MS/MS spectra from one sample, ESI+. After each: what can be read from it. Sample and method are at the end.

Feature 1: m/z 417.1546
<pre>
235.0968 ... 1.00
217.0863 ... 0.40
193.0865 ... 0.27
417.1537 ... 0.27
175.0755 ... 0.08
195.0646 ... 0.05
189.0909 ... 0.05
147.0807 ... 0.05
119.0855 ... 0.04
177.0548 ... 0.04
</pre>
The ion is C22H25O8+. Eluted at 23.4 min.
Peaks:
  147.0807 = C10H11O+
  175.0755 = C11H11O2+
  189.0909 = C12H13O2+
  193.0865 = C11H13O3+
  217.0863 = C13H13O3+
  235.0968 = C13H15O4+
  417.1537 = precursor

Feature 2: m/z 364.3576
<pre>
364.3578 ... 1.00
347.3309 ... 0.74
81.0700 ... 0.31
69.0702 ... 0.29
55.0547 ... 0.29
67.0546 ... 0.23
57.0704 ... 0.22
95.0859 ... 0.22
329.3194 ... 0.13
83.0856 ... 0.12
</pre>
The ion is C24H46NO+. Eluted at 20.2 min.
Peaks:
  55.0547 = C4H7+
  57.0704 = C4H9+
  67.0546 = C5H7+
  69.0702 = C5H9+
  81.0700 = C6H9+
  83.0856 = C6H11+
  95.0859 = C7H11+
  347.3309 = C24H43O+
  364.3578 = precursor

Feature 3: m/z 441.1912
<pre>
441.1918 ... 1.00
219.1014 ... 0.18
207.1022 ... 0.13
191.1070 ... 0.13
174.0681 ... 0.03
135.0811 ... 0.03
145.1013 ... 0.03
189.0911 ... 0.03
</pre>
C25H29O7+; most likely C25H28O7 as [M+H]+. No structure assigned. Eluted at 18.9 min.
Peaks:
  135.0811 = C9H11O+
  145.1013 = C11H13+
  174.0681 = C11H10O2+•
  189.0911 = C12H13O2+
  191.1070 = C12H15O2+
  207.1022 = C12H15O3+
  219.1014 = C13H15O3+
  441.1918 = precursor
Chance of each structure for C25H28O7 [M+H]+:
  Dicitrinone G, CC1=C2C(=COC(C)C2C)C(=O)C(Cc2c(O)c(C)c3c(c2O)C(=O)OC(C)C3C)=C1O, p=0.18
  CC1=C2C(=COC(C)C2C)C(=O)C(CC2=C(O)C3(C)OC34C(=COC(C)C4C)C2=O)=C1O (in silico), p=0.03
  something else, p=0.79

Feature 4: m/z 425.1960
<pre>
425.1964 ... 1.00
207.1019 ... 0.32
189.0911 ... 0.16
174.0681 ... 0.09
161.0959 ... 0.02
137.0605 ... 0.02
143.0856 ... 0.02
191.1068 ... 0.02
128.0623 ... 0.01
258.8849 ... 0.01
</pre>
The ion is best explained as C25H29O6+. Eluted at 19.2 min.
Peaks:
  137.0605 = C8H9O2+
  143.0856 = C11H11+
  161.0959 = C11H13O+
  174.0681 = C11H10O2+•
  189.0911 = C12H13O2+
  191.1068 = C12H15O2+
  207.1019 = C12H15O3+
  425.1964 = precursor

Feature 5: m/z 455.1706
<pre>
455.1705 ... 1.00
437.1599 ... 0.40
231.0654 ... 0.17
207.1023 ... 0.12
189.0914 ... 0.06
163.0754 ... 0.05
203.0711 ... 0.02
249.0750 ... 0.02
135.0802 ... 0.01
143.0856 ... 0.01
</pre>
Ion formula probably C25H27O8+. Eluted at 21.5 min.
Peaks:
  163.0754 = C10H11O2+
  189.0914 = C12H13O2+
  203.0711 = C12H11O3+
  207.1023 = C12H15O3+
  231.0654 = C13H11O4+
  437.1599 = C25H25O7+
  455.1705 = precursor

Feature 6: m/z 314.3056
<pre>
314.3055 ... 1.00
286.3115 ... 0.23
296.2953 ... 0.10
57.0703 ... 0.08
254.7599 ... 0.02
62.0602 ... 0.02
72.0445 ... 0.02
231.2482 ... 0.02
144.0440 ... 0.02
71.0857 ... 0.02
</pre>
C19H40NO2+; most likely C19H39NO2 as [M+H]+. No structure assigned. Eluted at 20.6 min.
Peaks:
  57.0703 = C4H9+
  62.0602 = C2H8NO+
  71.0857 = C5H11+
  72.0445 = C3H6NO+
  286.3115 = C18H40NO+
  296.2953 = C19H38NO+
  314.3055 = precursor

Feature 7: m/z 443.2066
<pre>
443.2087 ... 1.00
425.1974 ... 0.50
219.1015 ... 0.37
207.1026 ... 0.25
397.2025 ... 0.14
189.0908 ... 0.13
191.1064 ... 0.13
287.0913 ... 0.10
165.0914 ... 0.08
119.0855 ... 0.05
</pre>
The ion is C25H31O7+. Eluted at 18.3 min.
Peaks:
  119.0855 = C9H11+
  165.0914 = C10H13O2+
  189.0908 = C12H13O2+
  191.1064 = C12H15O2+
  207.1026 = C12H15O3+
  219.1015 = C13H15O3+
  287.0913 = C16H15O5+
  397.2025 = C24H29O5+
  425.1974 = C25H29O6+
  443.2087 = precursor

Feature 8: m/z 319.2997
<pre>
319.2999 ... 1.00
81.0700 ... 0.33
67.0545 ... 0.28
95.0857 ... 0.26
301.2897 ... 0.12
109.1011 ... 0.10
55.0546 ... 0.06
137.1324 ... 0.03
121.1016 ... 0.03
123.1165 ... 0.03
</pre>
The ion is C22H39O+. Likely class: Fatty Acyls. Eluted at 19.3 min.
Peaks:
  55.0546 = C4H7+
  67.0545 = C5H7+
  81.0700 = C6H9+
  95.0857 = C7H11+
  109.1011 = C8H13+
  121.1016 = C9H13+
  123.1165 = C9H15+
  137.1324 = C10H17+
  301.2897 = C22H37+
  319.2999 = precursor

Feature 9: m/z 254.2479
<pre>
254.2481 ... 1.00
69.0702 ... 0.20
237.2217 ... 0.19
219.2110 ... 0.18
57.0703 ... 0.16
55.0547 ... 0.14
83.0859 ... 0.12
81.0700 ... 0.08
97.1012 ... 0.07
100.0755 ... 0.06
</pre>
The ion is C16H32NO+. Eluted at 19.1 min.
Peaks:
  55.0547 = C4H7+
  57.0703 = C4H9+
  69.0702 = C5H9+
  81.0700 = C6H9+
  83.0859 = C6H11+
  97.1012 = C7H13+
  100.0755 = C5H10NO+
  219.2110 = C16H27+
  237.2217 = C16H29O+
  254.2481 = precursor

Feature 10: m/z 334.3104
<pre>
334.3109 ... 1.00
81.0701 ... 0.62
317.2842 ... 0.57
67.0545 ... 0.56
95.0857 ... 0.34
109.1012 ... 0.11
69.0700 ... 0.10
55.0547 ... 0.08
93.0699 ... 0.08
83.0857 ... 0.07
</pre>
The ion is C22H40NO+. Eluted at 20.5 min.
Peaks:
  55.0547 = C4H7+
  67.0545 = C5H7+
  69.0700 = C5H9+
  81.0701 = C6H9+
  83.0857 = C6H11+
  93.0699 = C7H9+
  95.0857 = C7H11+
  109.1012 = C8H13+
  317.2842 = C22H37O+
  334.3109 = precursor

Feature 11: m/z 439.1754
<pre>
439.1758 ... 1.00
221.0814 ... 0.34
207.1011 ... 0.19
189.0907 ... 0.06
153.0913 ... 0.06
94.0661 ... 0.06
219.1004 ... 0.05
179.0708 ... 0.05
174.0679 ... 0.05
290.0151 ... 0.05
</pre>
The ion is C25H27O7+. Eluted at 19.0 min.
Peaks:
  153.0913 = C9H13O2+
  174.0679 = C11H10O2+•
  179.0708 = C10H11O3+
  189.0907 = C12H13O2+
  207.1011 = C12H15O3+
  221.0814 = C12H13O4+
  439.1758 = precursor
Chance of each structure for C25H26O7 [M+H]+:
  CC1=C2C(=COC(C)C2C)C(=O)C(Cc2c(O)c(C)c3c(C)c(C)oc(=O)c3c2O)=C1O (in silico), p=0.15
  CC1=C2C(=COC(C)C2C)C(=O)C(Cc2c(O)c(C)c3oc(C)c(C)c(=O)c3c2O)=C1O (in silico), p=0.03
  something else, p=0.82

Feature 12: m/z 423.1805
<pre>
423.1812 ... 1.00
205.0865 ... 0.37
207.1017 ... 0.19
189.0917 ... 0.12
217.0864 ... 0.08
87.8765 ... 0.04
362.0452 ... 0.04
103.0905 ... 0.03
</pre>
C25H27O6+; most likely C25H26O6 as [M+H]+. No structure assigned. Eluted at 19.3 min.
Peaks:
  189.0917 = C12H13O2+
  205.0865 = C12H13O3+
  207.1017 = C12H15O3+
  217.0864 = C13H13O3+
  423.1812 = precursor

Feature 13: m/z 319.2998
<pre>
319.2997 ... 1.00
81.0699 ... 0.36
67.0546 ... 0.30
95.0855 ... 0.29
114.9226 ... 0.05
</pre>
The ion is C22H39O+. Eluted at 21.5 min.
Peaks:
  67.0546 = C5H7+
  81.0699 = C6H9+
  95.0855 = C7H11+
  319.2997 = precursor

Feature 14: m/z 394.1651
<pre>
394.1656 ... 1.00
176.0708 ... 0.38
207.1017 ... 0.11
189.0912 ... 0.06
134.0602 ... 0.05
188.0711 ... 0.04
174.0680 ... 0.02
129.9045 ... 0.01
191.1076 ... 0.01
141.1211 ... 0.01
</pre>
The ion is C23H24NO5+. Eluted at 19.1 min.
Peaks:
  134.0602 = C8H8NO+
  176.0708 = C10H10NO2+
  188.0711 = C11H10NO2+
  189.0912 = C12H13O2+
  207.1017 = C12H15O3+
  394.1656 = precursor

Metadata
Source: Camellia sinensis
Mass spectrometer: Thermo Q-Exactive Focus
Material: dark tea leaves
Project: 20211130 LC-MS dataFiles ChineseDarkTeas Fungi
Keywords: Chinese dark teas, fungi
Accession: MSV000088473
